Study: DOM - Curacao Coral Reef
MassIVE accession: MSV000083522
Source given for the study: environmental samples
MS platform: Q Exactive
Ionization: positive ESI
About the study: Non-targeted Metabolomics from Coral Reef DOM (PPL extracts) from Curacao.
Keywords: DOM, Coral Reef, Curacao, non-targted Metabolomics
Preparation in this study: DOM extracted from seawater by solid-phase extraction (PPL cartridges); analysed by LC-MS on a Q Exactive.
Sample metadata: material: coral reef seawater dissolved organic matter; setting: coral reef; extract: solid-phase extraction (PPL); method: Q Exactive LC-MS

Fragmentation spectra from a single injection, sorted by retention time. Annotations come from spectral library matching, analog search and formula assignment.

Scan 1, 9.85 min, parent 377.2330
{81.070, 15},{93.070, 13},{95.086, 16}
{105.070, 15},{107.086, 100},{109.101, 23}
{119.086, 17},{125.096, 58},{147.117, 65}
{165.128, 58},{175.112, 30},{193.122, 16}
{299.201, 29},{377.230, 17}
The ion is C22H33O5+.
Assigned peaks: 377.230 = C22H33O5+ (precursor); 299.201 = C20H27O2+ (loss of C2H6O3); 193.122 = C12H17O2+ (loss of C10H16O3); 175.112 = C12H15O+; 165.128 = C11H17O+; 147.117 = C11H15+; 125.096 = C8H13O+; 119.086 = C9H11+; 109.101 = C8H13+; 107.086 = C8H11+; 105.070 = C8H9+; 95.086 = C7H11+; 93.070 = C7H9+; 81.070 = C6H9+

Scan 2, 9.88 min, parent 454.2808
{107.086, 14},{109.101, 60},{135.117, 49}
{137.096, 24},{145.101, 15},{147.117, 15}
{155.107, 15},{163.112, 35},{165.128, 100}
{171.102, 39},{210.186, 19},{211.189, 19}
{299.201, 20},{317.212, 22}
Likely formula C24H36O7 ([M+NH4]+, ion C24H40NO7+).
Assigned peaks: 317.212 = C20H29O3+ (loss of C4H11NO4); 210.186 = C13H24NO+; 171.102 = C9H15O3+; 165.128 = C11H17O+; 163.112 = C11H15O+; 155.107 = C9H15O2+; 147.117 = C11H15+; 145.101 = C11H13+; 137.096 = C9H13O+; 135.117 = C10H15+; 109.101 = C8H13+; 107.086 = C8H11+

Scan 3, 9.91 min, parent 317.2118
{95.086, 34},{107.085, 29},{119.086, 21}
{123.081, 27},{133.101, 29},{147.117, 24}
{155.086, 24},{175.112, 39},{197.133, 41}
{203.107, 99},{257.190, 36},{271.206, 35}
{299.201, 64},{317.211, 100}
The ion is C20H29O3+. Co-elutes with 2, which gives this ion as a fragment: possibly formed in the source.
Assigned peaks: 317.211 = C20H29O3+ (precursor); 299.201 = C20H27O2+ (loss of H2O); 271.206 = C19H27O+ (loss of CH2O2); 257.190 = C18H25O+ (loss of C2H4O2); 203.107 = C13H15O2+ (loss of C7H14O); 197.133 = C15H17+ (loss of C5H12O3); 175.112 = C12H15O+ (loss of C8H14O2); 155.086 = C12H11+ (loss of C8H18O3); 147.117 = C11H15+ (loss of C9H14O3); 133.101 = C10H13+ (loss of C10H16O3); 123.081 = C8H11O+ (loss of C12H18O2); 119.086 = C9H11+ (loss of C11H18O3); 107.085 = C8H11+; 95.086 = C7H11+

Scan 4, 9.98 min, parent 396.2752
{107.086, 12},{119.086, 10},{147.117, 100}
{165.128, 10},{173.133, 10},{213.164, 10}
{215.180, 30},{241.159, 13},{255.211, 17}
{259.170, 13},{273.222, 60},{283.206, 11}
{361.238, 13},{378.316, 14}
Likely formula C22H34O5 ([M+NH4]+, ion C22H38NO5+).
Assigned peaks: 361.238 = C22H33O4+ (loss of H2O + NH3); 283.206 = C20H27O+ (loss of C2H11NO4); 273.222 = C19H29O+ (loss of C3H9NO4); 255.211 = C19H27+ (loss of C3H11NO5); 215.180 = C16H23+ (loss of C6H15NO5); 213.164 = C16H21+ (loss of C6H17NO5); 173.133 = C13H17+; 165.128 = C11H17O+; 147.117 = C11H15+; 119.086 = C9H11+; 107.086 = C8H11+

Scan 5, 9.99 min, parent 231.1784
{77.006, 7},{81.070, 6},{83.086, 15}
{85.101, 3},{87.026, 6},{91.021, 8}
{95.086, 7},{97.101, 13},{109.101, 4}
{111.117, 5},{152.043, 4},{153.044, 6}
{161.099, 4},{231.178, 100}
Likely formula C13H26OS ([M+H]+, ion C13H27OS+).
Assigned peaks: 231.178 = C13H27OS+ (precursor); 161.099 = C8H17OS+ (loss of C5H10); 111.117 = C8H15+ (loss of C5H12OS); 109.101 = C8H13+ (loss of C5H14OS); 97.101 = C7H13+ (loss of C6H14OS); 95.086 = C7H11+ (loss of C6H16OS); 91.021 = C3H7OS+ (loss of C10H20); 87.026 = C4H7S+ (loss of C9H20O); 85.101 = C6H13+ (loss of C7H14OS); 83.086 = C6H11+ (loss of C7H16OS); 81.070 = C6H9+ (loss of C7H18OS); 77.006 = C2H5OS+ (loss of C11H22)

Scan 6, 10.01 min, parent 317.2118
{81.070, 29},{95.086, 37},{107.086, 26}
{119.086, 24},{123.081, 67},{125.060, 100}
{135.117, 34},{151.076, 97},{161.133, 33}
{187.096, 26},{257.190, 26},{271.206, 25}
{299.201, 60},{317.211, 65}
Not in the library, but it fragments like nandrolone (CC12CCC3C4=C(CCC3C1CCC2O)CC(=O)CC4) offset by +42.0106 = +C2H2O. Formula C20H28O3, [M+H]+. The scaffold is a hypothesis.
Assigned peaks: 317.211 = C20H29O3+ (precursor); 299.201 = C20H27O2+ (loss of H2O); 257.190 = C18H25O+ (loss of C2H4O2); 161.133 = C12H17+ (loss of C8H12O3); 151.076 = C9H11O2+ (loss of C11H18O); 135.117 = C10H15+ (loss of C10H14O3); 125.060 = C7H9O2+ (loss of C13H20O); 123.081 = C8H11O+ (loss of C12H18O2); 119.086 = C9H11+ (loss of C11H18O3); 107.086 = C8H11+; 95.086 = C7H11+; 81.070 = C6H9+

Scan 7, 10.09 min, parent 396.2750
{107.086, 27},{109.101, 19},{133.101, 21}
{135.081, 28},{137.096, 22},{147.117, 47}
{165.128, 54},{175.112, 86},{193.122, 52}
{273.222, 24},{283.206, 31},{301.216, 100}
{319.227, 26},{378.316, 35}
Likely formula C22H34O5 ([M+NH4]+, ion C22H38NO5+).
Assigned peaks: 319.227 = C20H31O3+ (loss of C2H7NO2); 301.216 = C20H29O2+ (loss of C2H9NO3); 283.206 = C20H27O+ (loss of C2H11NO4); 273.222 = C19H29O+ (loss of C3H9NO4); 193.122 = C12H17O2+; 175.112 = C12H15O+; 165.128 = C11H17O+; 147.117 = C11H15+; 137.096 = C9H13O+; 135.081 = C9H11O+; 133.101 = C10H13+; 109.101 = C8H13+; 107.086 = C8H11+

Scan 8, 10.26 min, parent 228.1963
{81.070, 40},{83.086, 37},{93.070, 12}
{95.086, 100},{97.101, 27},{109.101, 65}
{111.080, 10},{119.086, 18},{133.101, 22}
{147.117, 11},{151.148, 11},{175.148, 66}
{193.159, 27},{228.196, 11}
The ion is C13H26NO2+.
Assigned peaks: 228.196 = C13H26NO2+ (precursor); 193.159 = C13H21O+ (loss of H2O + NH3); 175.148 = C13H19+ (loss of 2 H2O + NH3); 151.148 = C11H19+ (loss of C2H7NO2); 147.117 = C11H15+ (loss of C2H11NO2); 133.101 = C10H13+ (loss of C3H13NO2); 119.086 = C9H11+ (loss of C4H15NO2); 111.080 = C7H11O+ (loss of C6H15NO); 109.101 = C8H13+ (loss of C5H13NO2); 97.101 = C7H13+ (loss of C6H13NO2); 95.086 = C7H11+ (loss of C6H15NO2); 93.070 = C7H9+ (loss of C6H17NO2); 83.086 = C6H11+ (loss of C7H15NO2); 81.070 = C6H9+ (loss of C7H17NO2)

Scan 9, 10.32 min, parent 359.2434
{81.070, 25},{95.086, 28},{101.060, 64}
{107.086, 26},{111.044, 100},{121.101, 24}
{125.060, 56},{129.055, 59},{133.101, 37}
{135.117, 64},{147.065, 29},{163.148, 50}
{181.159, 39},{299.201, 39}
Likely formula C19H34O6 ([M+H]+, ion C19H35O6+). Class: Fatty Acyls.
Assigned peaks: 181.159 = C12H21O+ (loss of C7H14O5); 163.148 = C12H19+ (loss of C7H16O6); 147.065 = C6H11O4+; 135.117 = C10H15+; 133.101 = C10H13+; 129.055 = C6H9O3+; 125.060 = C7H9O2+; 121.101 = C9H13+; 111.044 = C6H7O2+; 107.086 = C8H11+; 101.060 = C5H9O2+; 95.086 = C7H11+; 81.070 = C6H9+

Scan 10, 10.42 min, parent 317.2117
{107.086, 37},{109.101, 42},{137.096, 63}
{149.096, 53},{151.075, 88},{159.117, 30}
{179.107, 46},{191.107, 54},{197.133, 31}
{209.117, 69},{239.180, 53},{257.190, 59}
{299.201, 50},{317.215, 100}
No confident match or formula.

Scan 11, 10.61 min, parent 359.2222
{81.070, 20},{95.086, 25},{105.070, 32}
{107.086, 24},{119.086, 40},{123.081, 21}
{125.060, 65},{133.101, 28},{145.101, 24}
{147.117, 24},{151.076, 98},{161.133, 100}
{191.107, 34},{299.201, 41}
The ion is C22H31O4+.
Assigned peaks: 299.201 = C20H27O2+ (loss of C2H4O2); 191.107 = C12H15O2+ (loss of C10H16O2); 161.133 = C12H17+ (loss of C10H14O4); 151.076 = C9H11O2+; 147.117 = C11H15+; 145.101 = C11H13+; 133.101 = C10H13+; 125.060 = C7H9O2+; 123.081 = C8H11O+; 119.086 = C9H11+; 107.086 = C8H11+; 105.070 = C8H9+; 95.086 = C7H11+; 81.070 = C6H9+

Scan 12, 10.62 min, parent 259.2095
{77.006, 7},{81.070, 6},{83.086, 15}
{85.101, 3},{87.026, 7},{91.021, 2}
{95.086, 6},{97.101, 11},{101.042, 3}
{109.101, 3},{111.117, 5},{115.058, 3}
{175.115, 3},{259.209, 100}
Likely formula C15H30OS ([M+H]+, ion C15H31OS+).
Assigned peaks: 259.209 = C15H31OS+ (precursor); 175.115 = C9H19OS+ (loss of C6H12); 115.058 = C6H11S+ (loss of C9H20O); 111.117 = C8H15+ (loss of C7H16OS); 109.101 = C8H13+ (loss of C7H18OS); 101.042 = C5H9S+ (loss of C10H22O); 97.101 = C7H13+ (loss of C8H18OS); 95.086 = C7H11+ (loss of C8H20OS); 91.021 = C3H7OS+ (loss of C12H24); 87.026 = C4H7S+ (loss of C11H24O); 85.101 = C6H13+ (loss of C9H18OS); 83.086 = C6H11+ (loss of C9H20OS); 81.070 = C6H9+ (loss of C9H22OS); 77.006 = C2H5OS+ (loss of C13H26)

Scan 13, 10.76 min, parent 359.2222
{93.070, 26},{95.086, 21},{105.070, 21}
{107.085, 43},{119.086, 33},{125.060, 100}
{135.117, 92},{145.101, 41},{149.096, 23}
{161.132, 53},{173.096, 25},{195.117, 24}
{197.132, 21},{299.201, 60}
The ion is C22H31O4+.
Assigned peaks: 299.201 = C20H27O2+ (loss of C2H4O2); 197.132 = C15H17+ (loss of C7H14O4); 195.117 = C15H15+ (loss of C7H16O4); 173.096 = C12H13O+ (loss of C10H18O3); 161.132 = C12H17+ (loss of C10H14O4); 149.096 = C10H13O+; 145.101 = C11H13+; 135.117 = C10H15+; 125.060 = C7H9O2+; 119.086 = C9H11+; 107.085 = C8H11+; 105.070 = C8H9+; 95.086 = C7H11+; 93.070 = C7H9+

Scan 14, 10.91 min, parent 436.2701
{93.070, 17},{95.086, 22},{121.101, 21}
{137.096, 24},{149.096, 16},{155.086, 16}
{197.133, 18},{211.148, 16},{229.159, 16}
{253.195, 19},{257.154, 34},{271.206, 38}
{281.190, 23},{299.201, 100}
Likely formula C24H34O6 ([M+NH4]+, ion C24H38NO6+).
Assigned peaks: 299.201 = C20H27O2+ (loss of C4H11NO4); 271.206 = C19H27O+ (loss of C5H11NO5); 257.154 = C17H21O2+ (loss of C7H17NO4); 253.195 = C19H25+ (loss of C5H13NO6); 229.159 = C16H21O+; 211.148 = C16H19+; 197.133 = C15H17+; 155.086 = C12H11+; 149.096 = C10H13O+; 137.096 = C9H13O+; 121.101 = C9H13+; 95.086 = C7H11+; 93.070 = C7H9+

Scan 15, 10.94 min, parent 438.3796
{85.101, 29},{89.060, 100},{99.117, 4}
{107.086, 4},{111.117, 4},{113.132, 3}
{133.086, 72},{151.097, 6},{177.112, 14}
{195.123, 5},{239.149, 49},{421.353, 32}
Likely formula C23H48O6 ([M+NH4]+, ion C23H52NO6+). Class: Organooxygen compounds.
Assigned peaks: 421.353 = C23H49O6+ (loss of NH3); 239.149 = C10H23O6+ (loss of C13H29N); 195.123 = C8H19O5+; 151.097 = C6H15O4+; 85.101 = C6H13+
Chance of each structure for C23H48O6 [M+NH4]+: 2-[2-[2-[2-(2-tridecoxyethoxy)ethoxy]ethoxy]ethoxy]ethanol, CCCCCCCCCCCCCOCCOCCOCCOCCOCCO: 30%; not listed: 70%

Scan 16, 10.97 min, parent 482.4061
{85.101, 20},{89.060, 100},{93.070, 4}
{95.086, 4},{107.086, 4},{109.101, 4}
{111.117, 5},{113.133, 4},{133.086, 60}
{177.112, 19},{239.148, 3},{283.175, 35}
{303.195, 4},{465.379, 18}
Likely formula C25H52O7 ([M+NH4]+, ion C25H56NO7+).
Assigned peaks: 465.379 = C25H53O7+ (loss of NH3); 283.175 = C12H27O7+ (loss of C13H29N); 111.117 = C8H15+; 107.086 = C8H11+; 95.086 = C7H11+; 85.101 = C6H13+
Chance of each structure for C25H52O7 [M+NH4]+: CCCCCCCCCCCCCOCCOCCOCCOCCOCCOCCO: 30%; CC(C)CCCCCCCCCCOCCOCCOCCOCCOCCOCCO: 9%; not listed: 61%

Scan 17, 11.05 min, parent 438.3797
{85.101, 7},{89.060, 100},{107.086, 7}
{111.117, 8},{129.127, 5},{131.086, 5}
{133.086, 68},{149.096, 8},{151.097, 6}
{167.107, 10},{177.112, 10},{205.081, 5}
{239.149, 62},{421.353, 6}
Likely formula C23H48O6 ([M+NH4]+, ion C23H52NO6+).
Assigned peaks: 421.353 = C23H49O6+ (loss of NH3); 239.149 = C10H23O6+ (loss of C13H29N); 167.107 = C10H15O2+; 151.097 = C6H15O4+; 149.096 = C10H13O+; 131.086 = C10H11+; 129.127 = C8H17O+; 111.117 = C8H15+; 107.086 = C8H11+; 85.101 = C6H13+
Chance of each structure for C23H48O6 [M+NH4]+: 2-[2-[2-[2-(2-tridecoxyethoxy)ethoxy]ethoxy]ethoxy]ethanol, CCCCCCCCCCCCCOCCOCCOCCOCCOCCO: 22%; CCCCCCCCCCCC(C)OCCOCCOCCOCCOCCO (in silico): 5%; not listed: 73%

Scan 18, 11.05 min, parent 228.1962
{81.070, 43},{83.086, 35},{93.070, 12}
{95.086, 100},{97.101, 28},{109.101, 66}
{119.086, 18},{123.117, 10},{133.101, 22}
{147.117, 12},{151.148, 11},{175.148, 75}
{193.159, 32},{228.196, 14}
The ion is C13H26NO2+.
Assigned peaks: 228.196 = C13H26NO2+ (precursor); 193.159 = C13H21O+ (loss of H2O + NH3); 175.148 = C13H19+ (loss of 2 H2O + NH3); 151.148 = C11H19+ (loss of C2H7NO2); 147.117 = C11H15+ (loss of C2H11NO2); 133.101 = C10H13+ (loss of C3H13NO2); 123.117 = C9H15+ (loss of C4H11NO2); 119.086 = C9H11+ (loss of C4H15NO2); 109.101 = C8H13+ (loss of C5H13NO2); 97.101 = C7H13+ (loss of C6H13NO2); 95.086 = C7H11+ (loss of C6H15NO2); 93.070 = C7H9+ (loss of C6H17NO2); 83.086 = C6H11+ (loss of C7H15NO2); 81.070 = C6H9+ (loss of C7H17NO2)

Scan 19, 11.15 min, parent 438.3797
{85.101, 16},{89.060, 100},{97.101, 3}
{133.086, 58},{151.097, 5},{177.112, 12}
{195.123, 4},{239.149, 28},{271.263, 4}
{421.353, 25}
Likely formula C23H48O6 ([M+NH4]+, ion C23H52NO6+).
Assigned peaks: 421.353 = C23H49O6+ (loss of NH3); 239.149 = C10H23O6+ (loss of C13H29N); 151.097 = C6H15O4+; 85.101 = C6H13+
Chance of each structure for C23H48O6 [M+NH4]+: 2-[2-[2-[2-(2-tridecoxyethoxy)ethoxy]ethoxy]ethoxy]ethanol, CCCCCCCCCCCCCOCCOCCOCCOCCOCCO: 30%; not listed: 70%

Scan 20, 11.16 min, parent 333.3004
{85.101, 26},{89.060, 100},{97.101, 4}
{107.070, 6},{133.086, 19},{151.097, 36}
The ion is C19H41O4+. Class: Organooxygen compounds.
Assigned peaks: 151.097 = C6H15O4+ (loss of C13H26); 107.070 = C4H11O3+; 85.101 = C6H13+

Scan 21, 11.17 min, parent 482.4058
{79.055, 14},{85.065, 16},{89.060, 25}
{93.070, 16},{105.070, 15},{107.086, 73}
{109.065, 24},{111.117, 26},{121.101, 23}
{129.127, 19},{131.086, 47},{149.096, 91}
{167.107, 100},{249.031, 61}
Likely formula C25H52O7 ([M+NH4]+, ion C25H56NO7+).
Assigned peaks: 167.107 = C10H15O2+; 149.096 = C10H13O+; 131.086 = C10H11+; 129.127 = C8H17O+; 121.101 = C9H13+; 111.117 = C8H15+; 109.065 = C7H9O+; 107.086 = C8H11+; 105.070 = C8H9+; 93.070 = C7H9+; 85.065 = C5H9O+; 79.055 = C6H7+
Chance of each structure for C25H52O7 [M+NH4]+: CCCCCCCCCCCCCOCCOCCOCCOCCOCCOCCO: 18%; CC(C)CCCCCCCCCCOCCOCCOCCOCCOCCOCCO: 3%; not listed: 79%

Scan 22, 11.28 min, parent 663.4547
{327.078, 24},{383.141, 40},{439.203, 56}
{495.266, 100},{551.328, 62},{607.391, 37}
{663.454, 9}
[M+H]+, C42H63O4P, CC(C)(C)c1ccc(OP(=O)(Oc2ccc(C(C)(C)C)cc2C(C)(C)C)Oc2ccc(C(C)(C)C)cc2C(C)(C)C)c(C(C)(C)C)c1, Tris(2,4-di-tert-butylphenyl)phosphate [level 2].
Assigned peaks: 663.454 = C42H64O4P+ (precursor); 607.391 = C38H56O4P+ (loss of C4H8); 551.328 = C34H48O4P+ (loss of C8H16); 495.266 = C30H40O4P+ (loss of C12H24); 439.203 = C26H32O4P+; 383.141 = C22H24O4P+

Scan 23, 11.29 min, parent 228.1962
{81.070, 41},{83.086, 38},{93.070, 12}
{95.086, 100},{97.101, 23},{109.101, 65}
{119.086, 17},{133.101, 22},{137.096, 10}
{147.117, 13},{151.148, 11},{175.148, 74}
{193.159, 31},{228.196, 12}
The ion is C13H26NO2+.
Assigned peaks: 228.196 = C13H26NO2+ (precursor); 193.159 = C13H21O+ (loss of H2O + NH3); 175.148 = C13H19+ (loss of 2 H2O + NH3); 151.148 = C11H19+ (loss of C2H7NO2); 147.117 = C11H15+ (loss of C2H11NO2); 133.101 = C10H13+ (loss of C3H13NO2); 119.086 = C9H11+ (loss of C4H15NO2); 109.101 = C8H13+ (loss of C5H13NO2); 97.101 = C7H13+ (loss of C6H13NO2); 95.086 = C7H11+ (loss of C6H15NO2); 93.070 = C7H9+ (loss of C6H17NO2); 83.086 = C6H11+ (loss of C7H15NO2); 81.070 = C6H9+ (loss of C7H17NO2)

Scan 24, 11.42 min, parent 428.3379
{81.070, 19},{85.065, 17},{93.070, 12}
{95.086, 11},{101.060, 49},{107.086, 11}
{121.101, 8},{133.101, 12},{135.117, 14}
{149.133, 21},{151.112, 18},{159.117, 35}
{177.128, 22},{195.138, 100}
Best ion formula, uncertain: C24H46NO5+. Another ion of the same compound would help confirm this.
Assigned peaks: 195.138 = C12H19O2+; 177.128 = C12H17O+; 159.117 = C12H15+; 151.112 = C10H15O+; 149.133 = C11H17+; 135.117 = C10H15+; 133.101 = C10H13+; 121.101 = C9H13+; 107.086 = C8H11+; 101.060 = C5H9O2+; 95.086 = C7H11+; 93.070 = C7H9+; 85.065 = C5H9O+; 81.070 = C6H9+

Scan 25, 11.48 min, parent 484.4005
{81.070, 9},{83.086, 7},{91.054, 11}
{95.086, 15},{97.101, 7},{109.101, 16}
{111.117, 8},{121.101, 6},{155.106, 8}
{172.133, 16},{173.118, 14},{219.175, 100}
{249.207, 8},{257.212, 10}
Best ion formula, uncertain: C28H54NO5+.
Assigned peaks: 257.212 = C15H29O3+; 249.207 = C13H29O4+; 219.175 = C15H23O+; 173.118 = C9H17O3+; 172.133 = C9H18NO2+; 155.106 = C9H15O2+; 121.101 = C9H13+; 111.117 = C8H15+; 109.101 = C8H13+; 97.101 = C7H13+; 95.086 = C7H11+; 91.054 = C7H7+; 83.086 = C6H11+; 81.070 = C6H9+

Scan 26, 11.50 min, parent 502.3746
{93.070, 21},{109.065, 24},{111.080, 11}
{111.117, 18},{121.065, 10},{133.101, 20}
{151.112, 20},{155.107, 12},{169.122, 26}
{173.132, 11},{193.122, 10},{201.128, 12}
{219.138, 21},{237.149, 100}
Likely formula C27H48O7 ([M+NH4]+, ion C27H52NO7+).
Assigned peaks: 237.149 = C14H21O3+; 219.138 = C14H19O2+; 201.128 = C14H17O+; 193.122 = C12H17O2+; 173.132 = C13H17+; 169.122 = C10H17O2+; 155.107 = C9H15O2+; 151.112 = C10H15O+; 133.101 = C10H13+; 121.065 = C8H9O+; 111.117 = C8H15+; 111.080 = C7H11O+; 109.065 = C7H9O+; 93.070 = C7H9+

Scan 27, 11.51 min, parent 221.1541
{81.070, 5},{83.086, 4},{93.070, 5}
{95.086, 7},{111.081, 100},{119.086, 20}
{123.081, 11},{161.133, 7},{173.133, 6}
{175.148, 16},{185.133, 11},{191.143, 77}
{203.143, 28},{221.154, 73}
The ion is C14H21O2+.
Assigned peaks: 221.154 = C14H21O2+ (precursor); 203.143 = C14H19O+ (loss of H2O); 191.143 = C13H19O+ (loss of CH2O); 185.133 = C14H17+ (loss of 2 H2O); 175.148 = C13H19+ (loss of CH2O2); 173.133 = C13H17+ (loss of CH4O2); 161.133 = C12H17+ (loss of C2H4O2); 123.081 = C8H11O+ (loss of C6H10O); 119.086 = C9H11+ (loss of C5H10O2); 111.081 = C7H11O+ (loss of C7H10O); 95.086 = C7H11+ (loss of C7H10O2); 93.070 = C7H9+ (loss of C7H12O2); 83.086 = C6H11+ (loss of C8H10O2); 81.070 = C6H9+ (loss of C8H12O2)

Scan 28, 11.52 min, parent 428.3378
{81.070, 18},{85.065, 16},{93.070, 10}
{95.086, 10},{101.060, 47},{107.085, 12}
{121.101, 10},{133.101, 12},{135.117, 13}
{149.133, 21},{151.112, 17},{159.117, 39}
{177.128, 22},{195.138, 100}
Best ion formula, uncertain: C24H46NO5+. Another ion of the same compound would help confirm this.
Assigned peaks: 195.138 = C12H19O2+; 177.128 = C12H17O+; 159.117 = C12H15+; 151.112 = C10H15O+; 149.133 = C11H17+; 135.117 = C10H15+; 133.101 = C10H13+; 121.101 = C9H13+; 107.085 = C8H11+; 101.060 = C5H9O2+; 95.086 = C7H11+; 93.070 = C7H9+; 85.065 = C5H9O+; 81.070 = C6H9+

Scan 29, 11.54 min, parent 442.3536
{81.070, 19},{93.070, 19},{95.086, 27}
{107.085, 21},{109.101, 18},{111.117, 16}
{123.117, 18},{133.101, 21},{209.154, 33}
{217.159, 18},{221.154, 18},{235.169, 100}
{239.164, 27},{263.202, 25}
Best ion formula, uncertain: C25H48NO5+.
Assigned peaks: 239.164 = C14H23O3+; 235.169 = C15H23O2+; 221.154 = C14H21O2+; 217.159 = C15H21O+; 209.154 = C13H21O2+; 133.101 = C10H13+; 123.117 = C9H15+; 111.117 = C8H15+; 109.101 = C8H13+; 107.085 = C8H11+; 95.086 = C7H11+; 93.070 = C7H9+; 81.070 = C6H9+

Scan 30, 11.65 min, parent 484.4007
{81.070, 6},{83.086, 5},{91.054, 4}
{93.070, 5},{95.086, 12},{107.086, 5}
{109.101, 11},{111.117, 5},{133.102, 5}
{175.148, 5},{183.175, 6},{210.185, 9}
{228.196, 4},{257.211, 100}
The ion is C28H54NO5+.
Assigned peaks: 257.211 = C15H29O3+; 228.196 = C13H26NO2+; 210.185 = C13H24NO+; 183.175 = C12H23O+; 175.148 = C13H19+; 133.102 = C10H13+; 111.117 = C8H15+; 109.101 = C8H13+; 107.086 = C8H11+; 95.086 = C7H11+; 93.070 = C7H9+; 91.054 = C7H7+; 83.086 = C6H11+; 81.070 = C6H9+

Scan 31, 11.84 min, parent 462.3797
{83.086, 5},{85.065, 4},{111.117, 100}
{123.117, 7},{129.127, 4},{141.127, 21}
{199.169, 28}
Likely formula C25H48O6 ([M+NH4]+, ion C25H52NO6+).
Assigned peaks: 199.169 = C12H23O2+; 141.127 = C9H17O+; 123.117 = C9H15+; 111.117 = C8H15+; 83.086 = C6H11+

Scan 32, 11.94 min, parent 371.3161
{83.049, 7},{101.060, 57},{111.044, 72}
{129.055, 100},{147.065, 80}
[M+H]+, C22H42O4, CCCCC(CC)COC(=O)CCCCC(=O)OCC(CC)CCCC, Di(2-ethylhexyl) adipate [level 2] Stereochemistry is not determined.
Assigned peaks: 147.065 = C6H11O4+; 129.055 = C6H9O3+; 111.044 = C6H7O2+; 101.060 = C5H9O2+; 83.049 = C5H7O+

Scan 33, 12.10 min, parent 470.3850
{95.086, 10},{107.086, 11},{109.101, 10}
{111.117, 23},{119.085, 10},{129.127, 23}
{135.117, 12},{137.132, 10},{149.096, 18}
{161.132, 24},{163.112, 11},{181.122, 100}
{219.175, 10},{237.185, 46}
The ion is C27H52NO5+.
Assigned peaks: 237.185 = C15H25O2+; 219.175 = C15H23O+; 181.122 = C11H17O2+; 163.112 = C11H15O+; 161.132 = C12H17+; 149.096 = C10H13O+; 137.132 = C10H17+; 135.117 = C10H15+; 129.127 = C8H17O+; 119.085 = C9H11+; 111.117 = C8H15+; 109.101 = C8H13+; 107.086 = C8H11+; 95.086 = C7H11+
